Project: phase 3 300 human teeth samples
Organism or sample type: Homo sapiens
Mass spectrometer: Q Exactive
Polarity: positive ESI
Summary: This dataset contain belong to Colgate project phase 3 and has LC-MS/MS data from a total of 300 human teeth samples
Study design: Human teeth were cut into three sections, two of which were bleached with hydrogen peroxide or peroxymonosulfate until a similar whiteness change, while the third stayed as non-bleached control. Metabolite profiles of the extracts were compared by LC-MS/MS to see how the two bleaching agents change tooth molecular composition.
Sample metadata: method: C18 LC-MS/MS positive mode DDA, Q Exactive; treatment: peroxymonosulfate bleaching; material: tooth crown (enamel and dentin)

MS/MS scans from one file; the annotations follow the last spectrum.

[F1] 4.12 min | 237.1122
# trace
146.060	89.060	97.065	163.112	57.034	81.070	123.044
# minor
106.037	123.080	164.079	121.102 [C9H13+]	149.060 [C9H9O2+ (C4H8O2 lost)]
# dominant
105.034 [C7H5O+]	163.076 [C10H11O2+ (C3H6O2 lost)]	59.050 [C3H7O+]
[F2] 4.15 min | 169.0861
# trace
118.035	86.964	113.060	110.069	141.092	143.153
# minor
95.086 [C7H11+ (C2H2O3 lost)]	123.117	146.030	109.101	85.028 [C4H5O2+ (C5H8O lost)]	99.080 [C6H11O+ (C3H2O2 lost)]	128.020	151.076 [C9H11O2+ (H2O lost)]	151.113	79.055 [C6H7+ (C3H6O3 lost)]	69.070 [C5H9+]	86.956	151.148	69.034 [C4H5O+]
# major
123.081	111.044 [C6H7O2+ (C3H6O lost)]	81.070 [C6H9+ (C3H4O3 lost)]	169.086 [C9H13O3+ (precursor)]	127.076 [C7H11O2+ (C2H2O lost)]
# dominant
109.065 [C7H9O+ (C2H4O2 lost)]
[F3] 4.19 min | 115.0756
# minor
59.050 [C3H7O+ (C3H4O lost)]	55.055 [C4H7+ (C2H4O2 lost)]
# major
69.070 [C5H9+ (CH2O2 lost)]	72.081	115.076 [C6H11O2+ (precursor)]	79.054 [C6H7+ (2 H2O lost)]
# dominant
57.034 [C3H5O+ (C3H6O lost)]	97.065 [C6H9O+ (H2O lost)]	75.044 [C3H7O2+ (C3H4 lost)]
[F4] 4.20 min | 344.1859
# minor
105.034 [C7H5O+]	317.194	123.081	164.079	330.161
# major
163.076 [C10H11O2+]
# dominant
344.186 [C20H26NO4+ (precursor)]	316.191 [C19H26NO3+ (CO lost)]
[F5] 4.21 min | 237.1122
# trace
59.050	116.079	179.107	164.018	79.055	106.038	69.989
# minor
69.070 [C5H9+]	87.081 [C5H11O+]	75.044 [C3H7O2+]	164.079
# major
163.075 [C10H11O2+ (C3H6O2 lost)]	57.034 [C3H5O+]
# dominant
115.076 [C6H11O2+]	105.034 [C7H5O+]	97.065 [C6H9O+]
[F6] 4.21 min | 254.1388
# trace
164.079	75.044	95.086	55.055
# minor
69.070 [C5H9+]	57.034 [C3H5O+]	87.081 [C5H11O+]	116.079
# major
97.065 [C6H9O+]	163.076 [C10H11O2+ (C3H9NO2 lost)]	105.034 [C7H5O+]
# dominant
115.076 [C6H11O2+]
[F7] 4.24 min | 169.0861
# trace
141.091	85.029	84.960	86.956	109.947	124.084	154.098	85.065
# minor
151.076 [C9H11O2+ (H2O lost)]	109.101	146.030	123.117	95.086 [C7H11+ (C2H2O3 lost)]	128.019	99.080 [C6H11O+ (C3H2O2 lost)]	69.034 [C4H5O+]	79.055 [C6H7+ (C3H6O3 lost)]	151.111	110.068	118.035	113.060 [C6H9O2+ (C3H4O lost)]
# major
81.070 [C6H9+ (C3H4O3 lost)]	111.044 [C6H7O2+ (C3H6O lost)]	169.086 [C9H13O3+ (precursor)]	127.076 [C7H11O2+ (C2H2O lost)]
# dominant
109.065 [C7H9O+ (C2H4O2 lost)]	123.081
[F8] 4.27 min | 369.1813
# trace
313.191 [C19H25N2O2+ (C2O2 lost)]	123.042	285.193	271.145 [C16H19N2O2+ (C5H6O2 lost)]	97.065 [C6H9O+]	115.076 [C6H11O2+]	62.925	62.915
# minor
326.126 [C18H18N2O4+•]	299.175 [C18H23N2O2+ (C3H2O2 lost)]	311.139 [C18H19N2O3+ (C3H6O lost)]	298.168 [C18H22N2O2+•]	328.174	298.132 [C17H18N2O3+•]	355.161	123.080	285.125	323.174	183.063	300.142	283.109 [C16H15N2O3+ (C5H10O lost)]	311.104 [C17H15N2O4+ (C4H10 lost)]	328.139	351.172 [C21H23N2O3+ (H2O lost)]	353.150 [C20H21N2O4+ (CH4 lost)]	99.044 [C5H7O2+]
# major
327.171 [C19H23N2O3+ (C2H2O lost)]	354.157 [C20H22N2O4+•]	327.134 [C18H19N2O4+ (C3H6 lost)]	326.163 [C19H22N2O3+•]	284.116 [C16H16N2O3+•]	341.187 [C20H25N2O3+ (CO lost)]
# dominant
369.182 [C21H25N2O4+ (precursor)]	299.140 [C17H19N2O3+ (C4H6O lost)]
[F9] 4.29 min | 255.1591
# minor
139.076 [C8H11O2+]	119.086 [C9H11+]	101.060 [C5H9O2+]	179.107 [C11H15O2+ (C3H8O2 lost)]	167.143 [C11H19O+ (C3H4O3 lost)]	121.102 [C9H13+]	67.055 [C5H7+]	111.045 [C6H7O2+]	123.042	69.070 [C5H9+]	93.070 [C7H9+]	163.075	109.065 [C7H9O+]	191.107 [C12H15O2+ (C2H8O2 lost)]	111.081 [C7H11O+]	209.154 [C13H21O2+ (CH2O2 lost)]	149.060	237.149 [C14H21O3+ (H2O lost)]	135.117 [C10H15+]	115.075 [C6H11O2+]	177.092 [C11H13O2+ (C3H10O2 lost)]	59.049 [C3H7O+]	177.128 [C12H17O+ (C2H6O3 lost)]	144.094	73.065 [C4H9O+]	89.060
# major
137.097 [C9H13O+]	99.044 [C5H7O2+]	79.054 [C6H7+]	181.086 [C10H13O3+ (C4H10O lost)]	109.101 [C8H13+]	99.080 [C6H11O+]	159.117 [C12H15+ (C2H8O4 lost)]
# dominant
97.065 [C6H9O+]	95.086 [C7H11+]	123.081
[F10] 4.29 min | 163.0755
# trace
57.070	140.031	73.028
# minor
116.071	145.102	121.101
# major
163.075 [C10H11O2+ (precursor)]
# dominant
105.034 [C7H5O+ (C3H6O lost)]
[F11] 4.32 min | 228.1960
# minor
147.117 [C11H15+ (C2H11NO2 lost)]	193.159 [C13H21O+ (H2O + NH3 lost)]	137.097	121.101 [C9H13+]	107.086 [C8H11+]	151.149 [C11H19+ (C2H7NO2 lost)]	123.118 [C9H15+]	135.118 [C10H15+ (C3H11NO2 lost)]	109.065 [C7H9O+]	111.080 [C7H11O+]	97.065 [C6H9O+]	149.133 [C11H17+ (C2H9NO2 lost)]	85.065 [C5H9O+]	79.055 [C6H7+]	111.117 [C8H15+]	151.113 [C10H15O+ (C3H11NO lost)]	124.920	64.085
# major
81.070 [C6H9+]	83.086 [C6H11+]	97.101 [C7H13+]	67.055 [C5H7+]	69.070 [C5H9+]	133.101 [C10H13+ (C3H13NO2 lost)]	119.086 [C9H11+]	55.055 [C4H7+]	123.081	93.070 [C7H9+]
# dominant
95.086 [C7H11+]	109.101 [C8H13+]	175.149 [C13H19+ (2 H2O + NH3 lost)]
[F12] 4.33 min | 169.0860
# trace
85.065
# minor
128.019	146.030	151.076 [C9H11O2+ (H2O lost)]	99.080 [C6H11O+ (C3H2O2 lost)]	118.035	86.956	123.117	95.085 [C7H11+ (C2H2O3 lost)]	113.060 [C6H9O2+ (C3H4O lost)]	109.101
# major
123.081	111.044 [C6H7O2+ (C3H6O lost)]	81.070 [C6H9+ (C3H4O3 lost)]	169.086 [C9H13O3+ (precursor)]	127.076 [C7H11O2+ (C2H2O lost)]
# dominant
109.065 [C7H9O+ (C2H4O2 lost)]
[F13] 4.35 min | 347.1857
# minor
163.076 [C10H11O2+]	231.138 [C15H19O2+]	329.178	283.170 [C19H23O2+ (CH2O2 + H2O lost)]	109.101 [C8H13+]	135.081 [C9H11O+]	111.081 [C7H11O+]	121.102 [C9H13+]	101.060 [C5H9O2+]	83.086 [C6H11+]	167.070 [C9H11O3+]	53.015
# major
287.127	273.185 [C18H25O2+ (C2H2O3 lost)]	269.117 [C17H17O3+ (C3H10O2 lost)]	107.086 [C8H11+]	97.065 [C6H9O+]	268.110 [C17H16O3+•]	259.133 [C16H19O3+ (C4H8O2 lost)]	169.086 [C9H13O3+]	71.050 [C4H7O+]	95.085 [C7H11+]	99.044 [C5H7O2+]	113.060 [C6H9O2+]	301.181 [C19H25O3+ (CH2O2 lost)]	311.164 [C20H23O3+ (2 H2O lost)]
# dominant
286.120 [C17H18O4+•]
[F14] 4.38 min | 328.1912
# trace
74.097 [C4H12N+]	250.829	154.033	99.894	93.895	168.119	73.002
# minor
285.136 [C17H19NO3+•]	123.081	285.171	301.199
# dominant
328.191 [C20H26NO3+ (precursor)]	300.196 [C19H26NO2+ (CO lost)]
[F15] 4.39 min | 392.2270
# minor
59.050 [C3H7O+]	111.081 [C7H11O+]	71.086 [C5H11+]	137.097 [C9H13O+]	95.086 [C7H11+]	115.075 [C6H11O2+]	99.081 [C6H11O+]	57.034 [C3H5O+]	57.070 [C4H9+]	150.028	85.065 [C5H9O+]	121.102 [C9H13+]	109.102 [C8H13+]	364.231	167.035 [C8H7O4+]	95.049 [C6H7O+]	93.070 [C7H9+]	139.076 [C8H11O2+]	67.055 [C5H7+]	169.086 [C9H13O3+]	127.076 [C7H11O2+]	69.034 [C4H5O+]	85.029 [C4H5O2+]	139.128	81.070 [C6H9+]	198.178	55.055 [C4H7+]
# major
113.060 [C6H9O2+]	97.065 [C6H9O+]	392.223	101.060 [C5H9O2+]	123.081	99.044 [C5H7O2+]	109.065 [C7H9O+]
# dominant
149.024 [C8H5O3+]
[F16] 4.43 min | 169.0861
# trace
151.899
# minor
146.030	151.075 [C9H11O2+ (H2O lost)]	95.086 [C7H11+ (C2H2O3 lost)]	128.020	79.055 [C6H7+ (C3H6O3 lost)]	69.034 [C4H5O+]	99.080 [C6H11O+ (C3H2O2 lost)]	109.102	123.117	89.060 [C4H9O2+ (C5H4O lost)]	110.068	108.921
# major
123.081	111.044 [C6H7O2+ (C3H6O lost)]	81.070 [C6H9+ (C3H4O3 lost)]	169.086 [C9H13O3+ (precursor)]	127.076 [C7H11O2+ (C2H2O lost)]
# dominant
109.065 [C7H9O+ (C2H4O2 lost)]
[F17] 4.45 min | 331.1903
# trace
183.117	145.102	159.118	109.065	105.939	244.106
# minor
199.112 [C14H15O+]	71.050 [C4H7O+]	123.081	183.102 [C10H15O3+]	149.096 [C10H13O+]	261.112 [C15H17O4+ (C5H10 lost)]	225.128 [C16H17O+]	197.133 [C15H17+]	173.096 [C12H13O+]	227.143 [C16H19O+]	95.086 [C7H11+]	205.086 [C12H13O3+]	169.087 [C9H13O3+]	211.113 [C15H15O+]	109.102 [C8H13+]	219.065 [C12H11O4+]	157.101 [C12H13+]	105.034 [C7H5O+]	267.175 [C19H23O+ (CH2O2 + H2O lost)]	121.101 [C9H13+]	302.201	185.097 [C13H13O+]	83.049 [C5H7O+]	213.127 [C15H17O+]	215.144 [C15H19O+]	233.117 [C14H17O3+ (C6H10O lost)]	97.065 [C6H9O+]
# major
137.097 [C9H13O+]	165.092 [C10H13O2+]
# dominant
149.060 [C9H9O2+]
[F18] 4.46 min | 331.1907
# trace
137.097	126.063	109.065	123.080	165.091	101.060	113.060	169.087	138.100	109.101	141.092	95.086	69.070	168.111	105.034	115.076	79.055	123.044	71.050	99.044	127.076	102.862	175.111	166.095
# minor
167.107 [C10H15O2+]	150.063	149.096 [C10H13O+]	107.049 [C7H7O+]	97.065 [C6H9O+]
# major
149.060 [C9H9O2+]
# dominant
125.060 [C7H9O2+]

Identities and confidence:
F1 (237.1122): C13H17O4+; most likely C13H16O4 as [M+H]+. No structure assigned. Class: Benzene and substituted derivatives. Estimated probability 0.98.
F2 (169.0861): Composition C9H13O3+; not identified further. Estimated probability 1.00.
F3 (115.0756): Composition C6H11O2+; not identified further.
F4 (344.1859): Composition C20H26NO4+; not identified further.
F5 (237.1122): C13H17O4+; most likely C13H16O4 as [M+H]+. No structure assigned. Estimated probability 0.93.
F6 (254.1388): C13H20NO4+; most likely C13H16O4 as [M+NH4]+. No structure assigned.
F7 (169.0861): Composition C9H13O3+; not identified further. Estimated probability 1.00.
F8 (369.1813): C21H25N2O4+; most likely C21H24N2O4 as [M+H]+. No structure assigned. Estimated probability 0.99.
F9 (255.1591): Composition C14H23O4+; not identified further. Estimated probability 1.00.
F10 (163.0755): Composition C10H11O2+; not identified further. Estimated probability 1.00.
Candidates for C10H10O2 [M+H]+, with the chance of each: 48% Benzoylacetone, CC(=O)CC(=O)c1ccccc1 | 10% Allyl benzoate, C=CCOC(=O)c1ccccc1 | 42% not listed
F11 (228.1960): Composition C13H26NO2+; not identified further.
F12 (169.0860): Composition C9H13O3+; not identified further.
F13 (347.1857): Composition C20H27O5+; not identified further.
F14 (328.1912): Composition C20H26NO3+; not identified further.
F15 (392.2270): C18H34NO8+; most likely C18H30O8 as [M+NH4]+. No structure assigned.
F16 (169.0861): Composition C9H13O3+; not identified further. Estimated probability 1.00.
F17 (331.1903): Composition C20H27O4+; not identified further. Estimated probability 1.00.
F18 (331.1907): Composition C20H27O4+; not identified further. Estimated probability 0.96.
